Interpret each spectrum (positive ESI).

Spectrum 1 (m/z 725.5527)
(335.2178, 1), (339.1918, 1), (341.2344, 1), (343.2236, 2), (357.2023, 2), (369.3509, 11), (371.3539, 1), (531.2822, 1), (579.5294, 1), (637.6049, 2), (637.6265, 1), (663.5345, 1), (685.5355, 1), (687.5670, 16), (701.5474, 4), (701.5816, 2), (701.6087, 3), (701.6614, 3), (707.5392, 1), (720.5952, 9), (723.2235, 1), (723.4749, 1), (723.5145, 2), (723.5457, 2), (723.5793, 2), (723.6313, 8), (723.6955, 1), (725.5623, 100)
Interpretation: Not annotated. It comes off at 557 s.

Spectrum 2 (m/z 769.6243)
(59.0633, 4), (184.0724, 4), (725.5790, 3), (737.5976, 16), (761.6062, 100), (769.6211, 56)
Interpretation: No confident match or formula. It comes off at 557 s.

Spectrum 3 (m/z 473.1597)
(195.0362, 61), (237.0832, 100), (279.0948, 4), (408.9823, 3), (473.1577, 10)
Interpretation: No annotation. It comes off at 578 s.

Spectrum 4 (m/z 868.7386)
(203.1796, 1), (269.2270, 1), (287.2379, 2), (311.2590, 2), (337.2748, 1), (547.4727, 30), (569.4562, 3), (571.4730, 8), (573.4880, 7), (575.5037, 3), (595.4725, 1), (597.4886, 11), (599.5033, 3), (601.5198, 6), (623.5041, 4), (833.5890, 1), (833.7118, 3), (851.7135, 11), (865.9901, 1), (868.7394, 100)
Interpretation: Lipid: TG 52:6 (C55H94O6, [M+NH4]+). It comes off at 590 s.
Assigned peaks: 269.2270: C20H29+; 287.2379: C20H31O+; 311.2590: C19H35O3+; 337.2748: C21H37O3+; 547.4727: C35H63O4+; 569.4562: C37H61O4+; 571.4730: C37H63O4+; 573.4880: C37H65O4+; 575.5037: C37H67O4+; 595.4725: C39H63O4+; 597.4886: C39H65O4+; 599.5033: C39H67O4+; 601.5198: C39H69O4+; 623.5041: C41H67O4+; 851.7135: C55H95O6+ (NH3 lost); 868.7394: precursor

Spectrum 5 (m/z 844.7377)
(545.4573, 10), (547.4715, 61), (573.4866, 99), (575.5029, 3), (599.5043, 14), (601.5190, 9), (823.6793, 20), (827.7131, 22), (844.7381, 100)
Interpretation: [M+NH4]+ of TG 50:4, C53H94O6 (rule-based lipid annotation). It comes off at 592 s.
Assigned peaks: 545.4573: C35H61O4+; 547.4715: C35H63O4+; 573.4866: C37H65O4+; 599.5043: C39H67O4+; 601.5190: C39H69O4+; 827.7131: C53H95O6+ (NH3 lost); 844.7381: precursor

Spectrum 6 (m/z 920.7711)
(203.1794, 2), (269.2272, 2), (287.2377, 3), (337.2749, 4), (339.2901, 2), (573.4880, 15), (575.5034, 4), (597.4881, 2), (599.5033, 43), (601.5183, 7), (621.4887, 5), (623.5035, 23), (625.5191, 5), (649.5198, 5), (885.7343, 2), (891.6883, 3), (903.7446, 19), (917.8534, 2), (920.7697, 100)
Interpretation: [M+NH4]+ of TG 56:8, C59H98O6 (rule-based lipid annotation). It comes off at 599 s.
Assigned peaks: 269.2272: C20H29+; 287.2377: C20H31O+; 337.2749: C21H37O3+; 573.4880: C37H65O4+; 575.5034: C37H67O4+; 597.4881: C39H65O4+; 599.5033: C39H67O4+; 601.5183: C39H69O4+; 621.4887: C41H65O4+; 623.5035: C41H67O4+; 625.5191: C41H69O4+; 649.5198: C43H69O4+; 885.7343: C59H97O5+ (H2O + NH3 lost); 903.7446: C59H99O6+ (NH3 lost); 920.7697: precursor

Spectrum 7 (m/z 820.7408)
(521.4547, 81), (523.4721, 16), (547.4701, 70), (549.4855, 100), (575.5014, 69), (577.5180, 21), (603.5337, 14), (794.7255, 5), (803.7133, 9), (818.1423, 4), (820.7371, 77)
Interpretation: Lipid: TG 48:2 (C51H94O6, [M+NH4]+). It comes off at 603 s.
Assigned peaks: 521.4547: C33H61O4+; 523.4721: C33H63O4+; 547.4701: C35H63O4+; 549.4855: C35H65O4+; 575.5014: C37H67O4+; 577.5180: C37H69O4+; 603.5337: C39H71O4+; 794.7255: C49H96NO6+ (C2H2 lost); 803.7133: C51H95O6+ (NH3 lost); 820.7371: precursor

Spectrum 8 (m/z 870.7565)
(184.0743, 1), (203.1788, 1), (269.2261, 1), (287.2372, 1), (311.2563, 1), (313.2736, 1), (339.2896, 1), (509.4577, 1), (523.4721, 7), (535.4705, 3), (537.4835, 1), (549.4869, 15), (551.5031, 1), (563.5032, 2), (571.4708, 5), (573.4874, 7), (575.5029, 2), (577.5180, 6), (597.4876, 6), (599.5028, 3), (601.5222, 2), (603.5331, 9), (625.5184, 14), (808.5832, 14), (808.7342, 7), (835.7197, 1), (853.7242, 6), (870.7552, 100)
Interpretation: triacylglycerol; TG 52:5; C55H96O6; [M+NH4]+. It comes off at 608 s.
Assigned peaks: 203.1788: C15H23+; 269.2261: C20H29+; 287.2372: C20H31O+; 313.2736: C19H37O3+; 339.2896: C21H39O3+; 509.4577: C32H61O4+; 523.4721: C33H63O4+; 535.4705: C34H63O4+; 549.4869: C35H65O4+; 551.5031: C35H67O4+; 563.5032: C36H67O4+; 571.4708: C37H63O4+; 573.4874: C37H65O4+; 575.5029: C37H67O4+; 577.5180: C37H69O4+; 597.4876: C39H65O4+; 599.5028: C39H67O4+; 601.5222: C39H69O4+; 603.5331: C39H71O4+; 625.5184: C41H69O4+; 808.7342: C54H96O4+•; 835.7197: C55H95O5+ (H2O + NH3 lost); 853.7242: C55H97O6+ (NH3 lost); 870.7552: precursor

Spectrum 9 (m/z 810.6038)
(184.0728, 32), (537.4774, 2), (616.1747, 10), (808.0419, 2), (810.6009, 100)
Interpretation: Level 3: PC 38:4 | C46H84NO8P | [M+H]+. Only the total of carbons and double bonds is known. It comes off at 609 s.
Assigned peaks: 184.0728: C5H15NO4P+; 810.6009: precursor

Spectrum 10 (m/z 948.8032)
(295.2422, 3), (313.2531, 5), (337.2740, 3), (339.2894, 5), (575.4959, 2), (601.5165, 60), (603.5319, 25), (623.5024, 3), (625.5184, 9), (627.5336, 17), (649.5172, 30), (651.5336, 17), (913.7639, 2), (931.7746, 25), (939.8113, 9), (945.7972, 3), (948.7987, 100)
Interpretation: Level 3: TG 58:8 | C61H102O6 | [M+NH4]+. It comes off at 614 s.
Assigned peaks: 295.2422: C22H31+; 313.2531: C22H33O+; 337.2740: C21H37O3+; 339.2894: C21H39O3+; 601.5165: C39H69O4+; 603.5319: C39H71O4+; 623.5024: C41H67O4+; 625.5184: C41H69O4+; 627.5336: C41H71O4+; 649.5172: C43H69O4+; 651.5336: C43H71O4+; 913.7639: C61H101O5+ (H2O + NH3 lost); 931.7746: C61H103O6+ (NH3 lost); 948.7987: precursor

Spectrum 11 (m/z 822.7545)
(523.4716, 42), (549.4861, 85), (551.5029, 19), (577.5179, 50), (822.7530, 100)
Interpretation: Level 3: TG 48:1 | C51H96O6 | [M+NH4]+. It comes off at 614 s.
Assigned peaks: 523.4716: C33H63O4+; 549.4861: C35H65O4+; 551.5029: C35H67O4+; 577.5179: C37H69O4+; 822.7530: precursor

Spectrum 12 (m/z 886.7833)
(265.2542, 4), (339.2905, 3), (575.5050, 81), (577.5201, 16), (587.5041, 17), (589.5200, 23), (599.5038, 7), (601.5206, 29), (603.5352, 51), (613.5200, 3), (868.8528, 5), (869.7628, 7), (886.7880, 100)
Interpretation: triacylglycerol; TG 53:4; C56H100O6; [M+NH4]+. It comes off at 618 s.
Assigned peaks: 265.2542: C18H33O+; 575.5050: C37H67O4+; 577.5201: C37H69O4+; 587.5041: C38H67O4+; 589.5200: C38H69O4+; 599.5038: C39H67O4+; 601.5206: C39H69O4+; 603.5352: C39H71O4+; 869.7628: C56H101O6+ (NH3 lost); 886.7880: precursor

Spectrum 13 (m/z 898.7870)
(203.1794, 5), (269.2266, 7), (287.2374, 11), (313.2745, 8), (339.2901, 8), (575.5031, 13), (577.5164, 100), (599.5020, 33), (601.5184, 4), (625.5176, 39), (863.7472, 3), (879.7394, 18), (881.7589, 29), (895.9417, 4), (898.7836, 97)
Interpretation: triacylglycerol; TG 54:5; C57H100O6; [M+NH4]+. It comes off at 620 s.
Assigned peaks: 203.1794: C15H23+; 269.2266: C20H29+; 287.2374: C20H31O+; 313.2745: C19H37O3+; 339.2901: C21H39O3+; 575.5031: C37H67O4+; 577.5164: C37H69O4+; 599.5020: C39H67O4+; 601.5184: C39H69O4+; 625.5176: C41H69O4+; 881.7589: C57H101O6+ (NH3 lost); 898.7836: precursor

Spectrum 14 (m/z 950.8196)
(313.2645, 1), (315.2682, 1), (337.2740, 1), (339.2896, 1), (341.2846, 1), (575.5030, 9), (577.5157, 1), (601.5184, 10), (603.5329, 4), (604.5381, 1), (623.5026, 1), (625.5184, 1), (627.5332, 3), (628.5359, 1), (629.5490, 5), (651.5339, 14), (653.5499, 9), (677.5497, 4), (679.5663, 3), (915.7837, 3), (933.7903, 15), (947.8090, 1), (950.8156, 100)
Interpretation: [M+NH4]+ of TG 58:7, C61H104O6 (rule-based lipid annotation). It comes off at 621 s.
Assigned peaks: 315.2682: C22H35O+; 337.2740: C21H37O3+; 339.2896: C21H39O3+; 341.2846: C24H37O+; 575.5030: C37H67O4+; 601.5184: C39H69O4+; 603.5329: C39H71O4+; 623.5026: C41H67O4+; 625.5184: C41H69O4+; 627.5332: C41H71O4+; 629.5490: C41H73O4+; 651.5339: C43H71O4+; 653.5499: C43H73O4+; 677.5497: C45H73O4+; 679.5663: C45H75O4+; 915.7837: C61H103O5+ (H2O + NH3 lost); 933.7903: C61H105O6+ (NH3 lost); 950.8156: precursor

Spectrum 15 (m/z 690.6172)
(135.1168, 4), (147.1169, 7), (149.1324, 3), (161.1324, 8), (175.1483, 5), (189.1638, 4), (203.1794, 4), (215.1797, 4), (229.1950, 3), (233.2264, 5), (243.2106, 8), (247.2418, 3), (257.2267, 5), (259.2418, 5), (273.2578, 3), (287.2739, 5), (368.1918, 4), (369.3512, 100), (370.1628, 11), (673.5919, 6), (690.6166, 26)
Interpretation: Lipid: CE 20:4 (C47H76O2, [M+NH4]+). The chain is known only by its carbons and double bonds. It comes off at 627 s.
Assigned peaks: 147.1169: C11H15+; 161.1324: C12H17+; 175.1483: C13H19+; 233.2264: C17H29+; 243.2106: C18H27+; 257.2267: C19H29+; 259.2418: C19H31+; 287.2739: C21H35+; 369.3512: C27H45+; 673.5919: C47H77O2+ (NH3 lost); 690.6166: precursor

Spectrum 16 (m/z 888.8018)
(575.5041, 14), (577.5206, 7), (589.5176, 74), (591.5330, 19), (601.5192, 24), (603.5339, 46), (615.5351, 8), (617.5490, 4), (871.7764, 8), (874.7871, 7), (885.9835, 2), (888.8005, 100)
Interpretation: triacylglycerol; TG 53:3; C56H102O6; [M+NH4]+. It comes off at 628 s.
Assigned peaks: 575.5041: C37H67O4+; 577.5206: C37H69O4+; 589.5176: C38H69O4+; 591.5330: C38H71O4+; 601.5192: C39H69O4+; 603.5339: C39H71O4+; 615.5351: C40H71O4+; 617.5490: C40H73O4+; 871.7764: C56H103O6+ (NH3 lost); 874.7871: C55H104NO6+ (CH2 lost); 888.8005: precursor

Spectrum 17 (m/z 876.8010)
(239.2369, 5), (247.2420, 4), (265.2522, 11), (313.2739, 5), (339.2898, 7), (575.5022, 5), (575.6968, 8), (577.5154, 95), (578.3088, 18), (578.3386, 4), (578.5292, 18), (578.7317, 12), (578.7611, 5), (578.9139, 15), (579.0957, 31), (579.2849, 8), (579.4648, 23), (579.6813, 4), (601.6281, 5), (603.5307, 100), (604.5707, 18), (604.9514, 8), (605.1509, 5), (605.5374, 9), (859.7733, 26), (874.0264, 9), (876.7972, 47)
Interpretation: [M+NH4]+ of TG 52:2, C55H102O6 (rule-based lipid annotation). Only the total of carbons and double bonds is known. It comes off at 631 s.
Assigned peaks: 239.2369: C16H31O+; 265.2522: C18H33O+; 313.2739: C19H37O3+; 339.2898: C21H39O3+; 575.5022: C37H67O4+; 579.4648: C35H63O6+; 601.6281: C42H81O+; 604.5707: C39H74NO3+; 859.7733: C55H103O6+ (NH3 lost); 876.7972: precursor

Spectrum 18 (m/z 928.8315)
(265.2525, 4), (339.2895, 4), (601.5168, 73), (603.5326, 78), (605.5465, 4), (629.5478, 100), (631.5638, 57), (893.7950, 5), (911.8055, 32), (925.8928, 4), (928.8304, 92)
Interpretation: Lipid: TG 56:4 (C59H106O6, [M+NH4]+). It comes off at 636 s.
Assigned peaks: 265.2525: C18H33O+; 339.2895: C21H39O3+; 601.5168: C39H69O4+; 603.5326: C39H71O4+; 629.5478: C41H73O4+; 631.5638: C41H75O4+; 893.7950: C59H105O5+ (H2O + NH3 lost); 911.8055: C59H107O6+ (NH3 lost); 928.8304: precursor

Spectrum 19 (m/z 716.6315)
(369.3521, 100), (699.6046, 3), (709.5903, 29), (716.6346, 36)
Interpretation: [M+NH4]+ of CE 22:5, C49H78O2 (rule-based lipid annotation). It comes off at 638 s.
Assigned peaks: 369.3521: C27H45+; 716.6346: precursor

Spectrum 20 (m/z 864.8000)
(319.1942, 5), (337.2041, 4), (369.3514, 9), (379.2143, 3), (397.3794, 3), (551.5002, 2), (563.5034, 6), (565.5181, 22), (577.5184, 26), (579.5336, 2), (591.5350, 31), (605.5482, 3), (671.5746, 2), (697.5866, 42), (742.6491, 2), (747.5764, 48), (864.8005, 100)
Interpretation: triacylglycerol; TG 51:1; C54H102O6; [M+NH4]+. Only the total of carbons and double bonds is known. It comes off at 641 s.
Assigned peaks: 369.3514: C27H45+; 563.5034: C36H67O4+; 565.5181: C36H69O4+; 577.5184: C37H69O4+; 579.5336: C37H71O4+; 591.5350: C38H71O4+; 605.5482: C39H73O4+; 864.8005: precursor

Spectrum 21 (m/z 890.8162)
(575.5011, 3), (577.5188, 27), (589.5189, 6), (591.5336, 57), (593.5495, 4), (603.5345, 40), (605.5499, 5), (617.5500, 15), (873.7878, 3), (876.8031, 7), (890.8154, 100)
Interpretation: Level 3: TG 53:2 | C56H104O6 | [M+NH4]+. It comes off at 641 s.
Assigned peaks: 575.5011: C37H67O4+; 577.5188: C37H69O4+; 589.5189: C38H69O4+; 591.5336: C38H71O4+; 593.5495: C38H73O4+; 603.5345: C39H71O4+; 605.5499: C39H73O4+; 617.5500: C40H73O4+; 873.7878: C56H105O6+ (NH3 lost); 876.8031: C55H106NO6+ (CH2 lost); 890.8154: precursor

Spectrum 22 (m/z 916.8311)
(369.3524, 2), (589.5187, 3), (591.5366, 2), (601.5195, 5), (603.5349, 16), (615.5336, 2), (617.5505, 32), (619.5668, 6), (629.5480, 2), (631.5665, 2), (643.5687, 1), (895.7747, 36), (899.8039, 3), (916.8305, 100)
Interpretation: Lipid: TG 55:3 (C58H106O6, [M+NH4]+). It comes off at 643 s.
Assigned peaks: 369.3524: C27H45+; 589.5187: C38H69O4+; 591.5366: C38H71O4+; 601.5195: C39H69O4+; 603.5349: C39H71O4+; 615.5336: C40H71O4+; 617.5505: C40H73O4+; 619.5668: C40H75O4+; 629.5480: C41H73O4+; 631.5665: C41H75O4+; 899.8039: C58H107O6+ (NH3 lost); 916.8305: precursor

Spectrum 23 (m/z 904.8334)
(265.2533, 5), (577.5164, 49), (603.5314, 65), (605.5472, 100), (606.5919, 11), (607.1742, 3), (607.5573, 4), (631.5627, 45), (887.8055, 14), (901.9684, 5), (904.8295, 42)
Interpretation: Level 3: TG 54:2 | C57H106O6 | [M+NH4]+. It comes off at 646 s.
Assigned peaks: 265.2533: C18H33O+; 577.5164: C37H69O4+; 605.5472: C39H73O4+; 887.8055: C57H107O6+ (NH3 lost); 904.8295: precursor

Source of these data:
Organism or sample type: Mus musculus
Study design: Agouti mouse dams were fed control, Mediterranean or western diets before and during pregnancy and lactation. Plasma lipidomics of offspring at about 10 months of age tests whether prenatal diet changes lipid composition and metabolic risk.
Treatment: Mediterranean diet (maternal)
Material: plasma
Time: 10.1 months of age
Method: QTOF positive mode
Study: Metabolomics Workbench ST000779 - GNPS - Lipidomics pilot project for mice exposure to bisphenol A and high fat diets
Tags: Metabolomics Workbench, ST000779, MS analysis
